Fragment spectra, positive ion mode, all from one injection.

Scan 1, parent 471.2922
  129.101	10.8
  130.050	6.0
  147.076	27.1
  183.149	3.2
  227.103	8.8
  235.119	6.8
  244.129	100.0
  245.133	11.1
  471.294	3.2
The ion is C21H39N6O6+. Elutes at 71 s.
Peak assignments: 471.294 = precursor; 235.119 = C11H15N4O2+; 147.076 = C5H11N2O3+; 129.101 = C6H13N2O+

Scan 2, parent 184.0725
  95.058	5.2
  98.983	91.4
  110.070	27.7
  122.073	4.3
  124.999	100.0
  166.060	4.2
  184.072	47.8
The ion is C5H15NO4P+. Elutes at 65 s.
Peak assignments: 184.072 = precursor; 124.999 = C2H6O4P+ (loss of C3H9N); 98.983 = H4O4P+ (loss of C5H11N)

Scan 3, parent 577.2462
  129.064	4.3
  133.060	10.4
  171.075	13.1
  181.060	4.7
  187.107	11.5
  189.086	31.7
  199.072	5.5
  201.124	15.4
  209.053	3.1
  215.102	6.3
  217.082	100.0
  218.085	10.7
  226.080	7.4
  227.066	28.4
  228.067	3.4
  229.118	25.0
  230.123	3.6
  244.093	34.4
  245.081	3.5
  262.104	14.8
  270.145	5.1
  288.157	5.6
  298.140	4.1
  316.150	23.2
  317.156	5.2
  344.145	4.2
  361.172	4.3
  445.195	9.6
Likely formula C22H36N6O12 ([M+H]+, ion C22H37N6O12+). Class: Carboxylic acids and derivatives. Elutes at 87 s.
Peak assignments: 344.145 = C14H22N3O7+; 244.093 = C11H16O6+•; 229.118 = C11H13N6+; 227.066 = C10H7N6O+; 199.072 = C9H7N6+; 189.086 = C7H13N2O4+; 187.107 = C8H15N2O3+; 181.060 = C8H9N2O3+; 171.075 = C7H11N2O3+; 133.060 = C4H9N2O3+

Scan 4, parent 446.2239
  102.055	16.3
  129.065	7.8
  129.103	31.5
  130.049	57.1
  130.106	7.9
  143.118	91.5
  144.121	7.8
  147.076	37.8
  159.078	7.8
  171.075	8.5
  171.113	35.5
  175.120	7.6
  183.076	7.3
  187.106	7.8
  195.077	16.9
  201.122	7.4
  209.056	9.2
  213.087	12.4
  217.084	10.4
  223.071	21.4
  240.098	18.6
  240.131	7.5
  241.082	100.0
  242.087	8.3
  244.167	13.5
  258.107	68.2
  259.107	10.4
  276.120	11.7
Likely formula C18H31N5O8 ([M+H]+, ion C18H32N5O8+). Elutes at 111 s.
Peak assignments: 258.107 = C10H16N3O5+; 241.082 = C10H13N2O5+; 240.098 = C12H16O5+•; 223.071 = C10H11N2O4+; 217.084 = C11H11N3O2+•; 213.087 = C9H13N2O4+; 201.122 = C9H17N2O3+; 187.106 = C8H15N2O3+; 183.076 = C8H11N2O3+; 171.075 = C7H11N2O3+; 147.076 = C5H11N2O3+; 143.118 = C7H15N2O+; 130.049 = C5H8NO3+; 129.065 = C5H9N2O2+; 102.055 = C4H8NO2+

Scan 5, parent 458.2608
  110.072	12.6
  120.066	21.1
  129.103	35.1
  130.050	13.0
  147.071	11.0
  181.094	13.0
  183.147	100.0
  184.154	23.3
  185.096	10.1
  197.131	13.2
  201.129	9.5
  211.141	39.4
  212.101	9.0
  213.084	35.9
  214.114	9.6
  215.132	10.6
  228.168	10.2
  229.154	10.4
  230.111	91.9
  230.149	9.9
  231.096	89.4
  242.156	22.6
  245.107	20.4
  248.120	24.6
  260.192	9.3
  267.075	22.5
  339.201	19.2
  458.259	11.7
Likely formula C20H35N5O7 ([M+H]+, ion C20H36N5O7+). Elutes at 171 s.
Peak assignments: 458.259 = precursor; 339.201 = C16H27N4O4+; 245.107 = C17H13N2+; 231.096 = C9H15N2O5+; 230.149 = C10H20N3O3+; 229.154 = C11H21N2O3+; 212.101 = C9H14N3O3+; 197.131 = C15H17+; 130.050 = C5H8NO3+; 120.066 = C4H10NO3+

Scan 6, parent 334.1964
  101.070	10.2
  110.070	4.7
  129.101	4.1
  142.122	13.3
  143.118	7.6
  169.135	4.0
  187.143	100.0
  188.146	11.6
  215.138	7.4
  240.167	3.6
Likely formula C14H27N3O6 ([M+H]+, ion C14H28N3O6+). Class: Polypeptides. Elutes at 129 s.
Peak assignments: 215.138 = C10H19N2O3+; 187.143 = C9H19N2O2+; 143.118 = C7H15N2O+; 142.122 = C8H16NO+; 129.101 = C6H13N2O+; 110.070 = C5H8N3+; 101.070 = C4H9N2O+
Structure candidates for C14H27N3O6 [M+H]+, most likely first: Leu-Thr-Thr, CC(C)CC(N)C(=O)NC(C(=O)NC(C(=O)O)C(C)O)C(C)O, p=10%; Ile-Thr-Thr, CCC(C)C(N)C(=O)NC(C(=O)NC(C(=O)O)C(C)O)C(C)O, p=4%; Thr-Ile-Thr, CCC(C)C(NC(=O)C(N)C(C)O)C(=O)NC(C(=O)O)C(C)O, p=4%; other, p=82%

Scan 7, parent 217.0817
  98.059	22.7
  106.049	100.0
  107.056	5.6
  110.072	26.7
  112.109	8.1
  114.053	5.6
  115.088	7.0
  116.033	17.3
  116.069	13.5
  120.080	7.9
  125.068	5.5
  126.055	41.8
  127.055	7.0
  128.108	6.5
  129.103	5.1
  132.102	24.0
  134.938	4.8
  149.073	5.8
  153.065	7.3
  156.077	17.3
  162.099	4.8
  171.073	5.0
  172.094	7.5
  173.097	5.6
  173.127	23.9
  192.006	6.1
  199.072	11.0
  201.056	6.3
The ion is C8H13N2O5+. Elutes at 133 s.
Peak assignments: 153.065 = C7H9N2O2+ (loss of CH2O2 + H2O); 126.055 = C6H8NO2+ (loss of C2H5NO3); 116.033 = C4H6NO3+; 106.049 = C3H8NO3+; 98.059 = C5H8NO+
Structure candidates, most likely first: O=C1CCC(C(=O)NC(CO)C(=O)O)N1 as [M+H]+, p=8%; H-glu-ser-oh, NC(CCC(=O)O)C(=O)NC(CO)C(=O)O as [M+H-H2O]+, p=3%; other, p=89%

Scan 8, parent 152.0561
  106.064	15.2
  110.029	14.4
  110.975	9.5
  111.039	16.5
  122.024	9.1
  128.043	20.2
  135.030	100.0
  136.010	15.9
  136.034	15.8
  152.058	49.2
The ion is C5H6N5O+. Elutes at 115 s.
Peak assignments: 152.058 = precursor; 135.030 = C5H3N4O+ (loss of NH3)

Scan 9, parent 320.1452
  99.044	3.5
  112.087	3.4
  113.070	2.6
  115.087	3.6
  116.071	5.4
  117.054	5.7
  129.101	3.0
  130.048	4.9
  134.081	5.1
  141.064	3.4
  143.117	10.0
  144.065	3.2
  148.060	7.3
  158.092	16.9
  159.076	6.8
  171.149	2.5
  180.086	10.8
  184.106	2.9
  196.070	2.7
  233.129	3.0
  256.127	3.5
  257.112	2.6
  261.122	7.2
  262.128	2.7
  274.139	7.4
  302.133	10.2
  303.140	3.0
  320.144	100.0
Level 4: C12H21N3O7 | [M+H]+. Elutes at 108 s.
Peak assignments: 320.144 = precursor; 302.133 = C12H20N3O6+ (loss of H2O); 274.139 = C11H20N3O5+ (loss of CH2O2); 257.112 = C11H17N2O5+ (loss of CH5NO2); 256.127 = C11H18N3O4+ (loss of CH2O2 + H2O); 180.086 = C6H14NO5+; 171.149 = C9H19N2O+; 159.076 = C6H11N2O3+; 158.092 = C6H12N3O2+; 148.060 = C5H10NO4+; 144.065 = C6H10NO3+; 143.117 = C7H15N2O+; 134.081 = C5H12NO3+; 130.048 = C5H8NO3+; 129.101 = C6H13N2O+; 117.054 = C5H9O3+; 116.071 = C5H10NO2+; 115.087 = C5H11N2O+; 113.070 = C5H9N2O+; 112.087 = C5H10N3+; 99.044 = C5H7O2+

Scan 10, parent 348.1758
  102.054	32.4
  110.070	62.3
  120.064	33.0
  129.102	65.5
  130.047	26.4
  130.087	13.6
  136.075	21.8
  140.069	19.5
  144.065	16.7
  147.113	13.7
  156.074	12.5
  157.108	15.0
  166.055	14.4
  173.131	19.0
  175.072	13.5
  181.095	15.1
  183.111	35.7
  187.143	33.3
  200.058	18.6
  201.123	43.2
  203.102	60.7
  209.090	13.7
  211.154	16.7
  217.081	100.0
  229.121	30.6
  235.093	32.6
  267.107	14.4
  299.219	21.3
Likely formula C14H25N3O7 ([M+H]+, ion C14H26N3O7+). Elutes at 121 s.
Peak assignments: 235.093 = C11H13N3O3+•; 229.121 = C13H15N3O+•; 217.081 = C8H13N2O5+; 203.102 = C8H15N2O4+; 201.123 = C9H17N2O3+; 200.058 = C11H8N2O2+•; 187.143 = C9H19N2O2+; 175.072 = C9H9N3O+•; 173.131 = C13H17+; 147.113 = C6H15N2O2+; 144.065 = C6H10NO3+; 136.075 = C8H10NO+; 129.102 = C6H13N2O+; 120.064 = C4H10NO3+; 110.070 = C5H8N3+; 102.054 = C4H8NO2+

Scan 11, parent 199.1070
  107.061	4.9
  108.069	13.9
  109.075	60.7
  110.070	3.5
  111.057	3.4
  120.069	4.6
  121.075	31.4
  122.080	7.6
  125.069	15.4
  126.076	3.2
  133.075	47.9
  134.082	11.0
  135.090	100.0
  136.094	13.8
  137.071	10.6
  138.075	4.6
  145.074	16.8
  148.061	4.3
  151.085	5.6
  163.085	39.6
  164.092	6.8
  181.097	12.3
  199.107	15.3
Likely formula C9H14N2O3 ([M+H]+, ion C9H15N2O3+). Class: Diazines. Elutes at 167 s.
Peak assignments: 199.107 = precursor; 181.097 = C9H13N2O2+ (loss of H2O); 163.085 = C9H11N2O+ (loss of 2 H2O); 137.071 = C7H9N2O+ (loss of C2H6O2); 135.090 = C8H11N2+ (loss of CH2O2 + H2O); 133.075 = C8H9N2+ (loss of CH6O3); 121.075 = C7H9N2+ (loss of C2H6O3); 109.075 = C6H9N2+ (loss of C3H6O3)
Structure candidates for C9H14N2O3 [M+H]+, most likely first: 2-Methyl-3-(2',3',4'-trihydroxybutyl)pyrazine, Cc1nccnc1CC(O)C(O)CO, p=19%; 4-(6-methylpyrazin-2-yl)butane-1,2,3-triol, Cc1cncc(CC(O)C(O)CO)n1, p=17%; other, p=64%

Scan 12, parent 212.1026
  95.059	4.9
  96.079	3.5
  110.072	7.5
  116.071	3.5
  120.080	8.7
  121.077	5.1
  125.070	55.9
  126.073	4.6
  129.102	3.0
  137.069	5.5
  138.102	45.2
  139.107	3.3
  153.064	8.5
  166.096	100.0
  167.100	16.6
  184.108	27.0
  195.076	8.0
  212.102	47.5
Likely formula C9H13N3O3 ([M+H]+, ion C9H14N3O3+). Class: Carboxylic acids and derivatives. Elutes at 110 s.
Peak assignments: 212.102 = precursor; 195.076 = C9H11N2O3+ (loss of NH3); 166.096 = C8H12N3O+ (loss of CH2O2); 138.102 = C7H12N3+ (loss of C2H2O3); 125.070 = C6H9N2O+ (loss of C3H5NO2); 120.080 = C8H10N+ (loss of CH4N2O3); 95.059 = C5H7N2+

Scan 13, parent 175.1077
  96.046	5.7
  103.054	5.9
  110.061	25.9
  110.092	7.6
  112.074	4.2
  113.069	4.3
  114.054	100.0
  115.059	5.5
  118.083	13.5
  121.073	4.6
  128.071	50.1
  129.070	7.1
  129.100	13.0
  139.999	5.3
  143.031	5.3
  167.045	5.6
The ion is C7H15N2O3+. Elutes at 88 s.
Peak assignments: 128.071 = C6H10NO2+ (loss of CH5NO); 114.054 = C5H8NO2+ (loss of C2H7NO); 112.074 = C6H10NO+ (loss of CH5NO2)

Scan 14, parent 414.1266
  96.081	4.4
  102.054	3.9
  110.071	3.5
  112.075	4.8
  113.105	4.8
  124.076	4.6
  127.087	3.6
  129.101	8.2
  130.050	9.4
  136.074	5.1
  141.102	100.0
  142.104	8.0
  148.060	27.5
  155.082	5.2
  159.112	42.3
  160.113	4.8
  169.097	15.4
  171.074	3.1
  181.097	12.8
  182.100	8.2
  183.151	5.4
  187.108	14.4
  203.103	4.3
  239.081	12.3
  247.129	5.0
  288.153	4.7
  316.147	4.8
Likely formula C13H24N3O10P ([M+H]+, ion C13H25N3O10P+). Elutes at 170 s.
Peak assignments: 288.153 = C12H22N3O5+; 187.108 = C8H15N2O3+; 159.112 = C7H15N2O2+; 155.082 = C5H16O3P+; 148.060 = C5H10NO4+; 141.102 = C7H13N2O+; 124.076 = C7H10NO+; 112.075 = C6H10NO+; 96.081 = C6H10N+
Structure candidates for C13H24N3O10P [M+H]+, most likely first: CC(C)C(NC(=O)C(N)COP(=O)(O)O)C(=O)NC(CCC(=O)O)C(=O)O (in silico), p=19%; other, p=81%

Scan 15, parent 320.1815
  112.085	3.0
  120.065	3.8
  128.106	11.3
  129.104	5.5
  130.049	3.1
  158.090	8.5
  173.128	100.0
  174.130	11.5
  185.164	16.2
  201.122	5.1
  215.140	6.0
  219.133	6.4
Likely formula C13H25N3O6 ([M+H]+, ion C13H26N3O6+). Elutes at 130 s.
Peak assignments: 219.133 = C9H19N2O4+; 201.122 = C9H17N2O3+; 185.164 = C10H21N2O+; 173.128 = C8H17N2O2+; 128.106 = C7H14NO+

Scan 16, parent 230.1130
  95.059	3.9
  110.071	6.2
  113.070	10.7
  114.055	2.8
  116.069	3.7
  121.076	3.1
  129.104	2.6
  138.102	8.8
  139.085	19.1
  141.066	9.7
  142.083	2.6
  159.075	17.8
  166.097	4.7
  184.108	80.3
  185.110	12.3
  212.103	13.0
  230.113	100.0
Likely formula C9H15N3O4 ([M+H]+, ion C9H16N3O4+). Class: Carboxylic acids and derivatives. Elutes at 143 s.
Peak assignments: 230.113 = precursor; 212.103 = C9H14N3O3+ (loss of H2O); 184.108 = C8H14N3O2+ (loss of CH2O2); 166.097 = C8H12N3O+ (loss of CH2O2 + H2O); 159.075 = C6H11N2O3+ (loss of C3H5NO); 141.066 = C6H9N2O2+ (loss of C3H7NO2); 139.085 = C7H11N2O+ (loss of C2H5NO3); 138.102 = C7H12N3+ (loss of C2H4O4); 116.069 = C5H10NO2+; 113.070 = C5H9N2O+; 110.071 = C5H8N3+

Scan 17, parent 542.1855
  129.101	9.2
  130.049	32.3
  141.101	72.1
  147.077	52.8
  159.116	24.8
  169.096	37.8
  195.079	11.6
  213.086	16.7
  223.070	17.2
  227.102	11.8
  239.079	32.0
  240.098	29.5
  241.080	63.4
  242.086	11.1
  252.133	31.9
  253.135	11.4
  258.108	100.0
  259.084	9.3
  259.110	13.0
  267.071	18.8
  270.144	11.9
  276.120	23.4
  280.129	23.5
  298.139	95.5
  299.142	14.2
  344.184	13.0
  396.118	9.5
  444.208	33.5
Likely formula C18H32N5O12P ([M+H]+, ion C18H33N5O12P+). Class: Polypeptides. Elutes at 162 s.
Peak assignments: 444.208 = C18H30N5O8+ (loss of H3PO4); 344.184 = C14H27N5O3P+; 280.129 = C11H23NO5P+; 252.133 = C12H18N3O3+; 241.080 = C10H13N2O5+; 239.079 = C7H16N2O5P+; 227.102 = C10H15N2O4+; 223.070 = C10H11N2O4+; 213.086 = C9H13N2O4+; 169.096 = C8H13N2O2+; 159.116 = C12H15+; 147.077 = C5H11N2O3+; 141.101 = C7H13N2O+; 130.049 = C5H8NO3+; 129.101 = C6H13N2O+

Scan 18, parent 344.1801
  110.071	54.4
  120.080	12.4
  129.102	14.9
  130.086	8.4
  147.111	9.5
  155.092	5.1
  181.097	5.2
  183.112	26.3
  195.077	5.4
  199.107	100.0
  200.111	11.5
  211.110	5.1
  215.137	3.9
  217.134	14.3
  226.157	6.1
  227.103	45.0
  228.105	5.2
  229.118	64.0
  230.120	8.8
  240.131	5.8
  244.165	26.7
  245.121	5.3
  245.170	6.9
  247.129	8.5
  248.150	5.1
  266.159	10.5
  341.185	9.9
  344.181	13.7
Likely formula C15H25N3O6 ([M+H]+, ion C15H26N3O6+). Class: Carboxylic acids and derivatives. Elutes at 162 s.
Peak assignments: 344.181 = precursor; 266.159 = C11H24NO6+ (loss of C4H2N2); 244.165 = C11H22N3O3+; 229.118 = C10H17N2O4+; 217.134 = C13H17N2O+; 199.107 = C9H15N2O3+; 183.112 = C9H15N2O2+; 181.097 = C9H13N2O2+; 147.111 = C6H15N2O2+; 130.086 = C6H12NO2+; 129.102 = C6H13N2O+; 120.080 = C8H10N+; 110.071 = C5H8N3+

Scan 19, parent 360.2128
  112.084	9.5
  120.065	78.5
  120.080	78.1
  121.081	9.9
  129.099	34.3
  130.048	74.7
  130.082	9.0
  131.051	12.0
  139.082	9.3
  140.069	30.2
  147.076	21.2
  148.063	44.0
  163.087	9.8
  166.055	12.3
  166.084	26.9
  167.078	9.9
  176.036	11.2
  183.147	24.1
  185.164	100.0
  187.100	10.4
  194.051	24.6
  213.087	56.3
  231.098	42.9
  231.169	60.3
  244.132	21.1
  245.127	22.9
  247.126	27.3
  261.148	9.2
Likely formula C16H29N3O6 ([M+H]+, ion C16H30N3O6+). Elutes at 160 s.
Peak assignments: 245.127 = C14H17N2O2+; 244.132 = C15H18NO2+; 231.169 = C11H23N2O3+; 213.087 = C9H13N2O4+; 185.164 = C10H21N2O+; 163.087 = C9H11N2O+; 148.063 = C8H8N2O+•; 147.076 = C5H11N2O3+; 140.069 = C7H10NO2+; 120.080 = C8H10N+; 120.065 = C4H10NO3+

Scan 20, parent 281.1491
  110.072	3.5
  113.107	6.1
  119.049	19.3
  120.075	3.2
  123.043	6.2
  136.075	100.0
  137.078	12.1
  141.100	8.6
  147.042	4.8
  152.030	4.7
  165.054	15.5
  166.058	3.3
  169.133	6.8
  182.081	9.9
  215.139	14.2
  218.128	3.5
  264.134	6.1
Likely formula C14H20N2O4 ([M+H]+, ion C14H21N2O4+). Class: Carboxylic acids and derivatives. Elutes at 148 s.
Peak assignments: 182.081 = C9H12NO3+ (loss of C5H9NO); 169.133 = C9H17N2O+; 165.054 = C9H9O3+; 147.042 = C9H7O2+; 136.075 = C8H10NO+; 123.043 = C7H7O2+; 119.049 = C8H7O+; 113.107 = C6H13N2+

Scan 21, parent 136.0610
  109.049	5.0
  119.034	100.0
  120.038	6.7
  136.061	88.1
The ion is C5H6N5+. Elutes at 68 s.
Peak assignments: 136.061 = precursor; 119.034 = C5H3N4+ (loss of NH3)

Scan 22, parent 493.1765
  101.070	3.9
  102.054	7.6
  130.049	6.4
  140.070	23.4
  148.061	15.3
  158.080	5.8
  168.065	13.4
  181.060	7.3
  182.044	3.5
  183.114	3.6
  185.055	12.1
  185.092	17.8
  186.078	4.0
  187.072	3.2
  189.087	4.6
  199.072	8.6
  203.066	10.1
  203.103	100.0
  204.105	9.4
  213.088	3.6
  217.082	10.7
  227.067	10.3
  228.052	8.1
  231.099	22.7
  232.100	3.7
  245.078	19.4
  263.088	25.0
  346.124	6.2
Likely formula C18H28N4O12 ([M+H]+, ion C18H29N4O12+). Class: Polypeptides. Elutes at 82 s.
Peak assignments: 263.088 = C12H13N3O4+•; 245.078 = C12H11N3O3+•; 231.099 = C12H13N3O2+•; 227.067 = C12H9N3O2+•; 203.103 = C8H15N2O4+; 203.066 = C7H11N2O5+; 189.087 = C7H13N2O4+; 185.055 = C7H9N2O4+; 181.060 = C8H9N2O3+; 168.065 = C8H10NO3+; 158.080 = C7H12NO3+; 140.070 = C7H10NO2+; 130.049 = C5H8NO3+; 102.054 = C4H8NO2+
Structure candidates for C18H28N4O12 [M+H]+, most likely first: CC(O)C(N)C(=O)NC(CCC(=O)O)C(=O)NC(CC(=O)O)C(=O)NC(CCC(=O)O)C(=O)O (in silico), p=12%; other, p=88%

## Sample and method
Acquired on: maXis
This injection: time: day 10; medium: BHI broth, anaerobic; run type: medium control; extract: methanol-water (4:1)
Study: C.acnes and S.aureus BHI coculture
Tags: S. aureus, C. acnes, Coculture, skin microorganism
